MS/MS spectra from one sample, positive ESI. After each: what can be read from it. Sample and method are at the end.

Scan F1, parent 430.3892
s (30-100%) | 430.390 [precursor]
m (5-30%) | 297.278 [C19H37O2+]	174.148 [C9H20NO2+]
w (0-5%) | 156.137 [C9H18NO+]	311.295 [C20H39O2+]	413.363 [C25H49O4+ (loss of NH3)]	412.379 [C25H50NO3+ (loss of H2O)]	98.096	395.349
Best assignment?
Ion formula C25H52NO4+; adduct and structure open. Estimated probability 1.00. tR 243 s.

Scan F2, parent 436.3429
s (30-100%) | 436.343 [precursor]	149.023 [C8H5O3+]	391.285 [C24H39O4+ (loss of C2H7N)]
m (5-30%) | 279.158 [C16H23O4+]	167.032	419.371	261.147
w (0-5%) | 113.136	88.113	133.085	223.148 [C17H19+]
What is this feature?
Ion C26H46NO4+, likely [M+NH4]+ of C26H42O4; structure open. Estimated probability 0.94. tR 225 s.

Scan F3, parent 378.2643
s (30-100%) | 100.112 [C6H14N+]
m (5-30%) | 257.968	83.088	378.268 [precursor]	256.960	151.095
w (0-5%) | 274.976
What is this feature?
Ion C22H36NO4+, likely [M+H]+ of C22H35NO4; structure open. Estimated probability 0.92. tR 210 s.

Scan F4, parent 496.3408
s (30-100%) | 496.340 [precursor]	184.074 [C5H15NO4P+]	478.330 [C24H49NO6P+ (loss of H2O)]
m (5-30%) | 104.108 [C5H14NO+]	313.275 [C19H37O3+]	125.000 [C2H6O4P+]	86.098
w (0-5%) | 494.745	258.111	419.257	166.063
Which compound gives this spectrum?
Fragments are those of a lysophosphatidylcholine. Mass fits LPC 16:0, C24H50NO7P, as [M+H]+. tR 106 s.

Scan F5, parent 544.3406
s (30-100%) | 544.340 [precursor]	184.073 [C5H15NO4P+]
m (5-30%) | 526.331 [C28H49NO6P+ (loss of H2O)]	104.108 [C5H14NO+]	485.255
w (0-5%) | 125.000 [C2H6O4P+]	86.097 [C5H12N+]	542.589	484.253
Annotation?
Level 3: LPC 20:4 | C28H50NO7P | [M+H]+. tR 85 s.

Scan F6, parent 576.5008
s (30-100%) | 559.471 [C36H63O4+ (loss of NH3)]	576.498 [precursor]	279.233 [C18H31O2+]
m (5-30%) | 541.464 [C36H61O3+ (loss of H2O + NH3)]	523.455	558.462	447.348 [C28H47O4+]	209.149
w (0-5%) | 531.276	81.071	456.942	177.122	429.376	223.167
Best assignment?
Ion C36H66NO4+, likely [M+NH4]+ of C36H62O4; structure open. Estimated probability 0.95. tR 226 s.

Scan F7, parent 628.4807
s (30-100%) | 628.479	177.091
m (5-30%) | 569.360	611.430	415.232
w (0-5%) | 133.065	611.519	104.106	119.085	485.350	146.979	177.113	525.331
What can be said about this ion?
Unknown. tR 262 s.

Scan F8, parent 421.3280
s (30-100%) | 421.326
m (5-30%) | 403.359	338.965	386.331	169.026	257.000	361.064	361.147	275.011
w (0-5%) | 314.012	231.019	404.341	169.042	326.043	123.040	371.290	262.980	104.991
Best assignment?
No annotation. tR 205 s.

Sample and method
Preparation in this study: Serum lipid extraction.
Method: LC-QTOF positive mode
Run type: pooled QC
Title: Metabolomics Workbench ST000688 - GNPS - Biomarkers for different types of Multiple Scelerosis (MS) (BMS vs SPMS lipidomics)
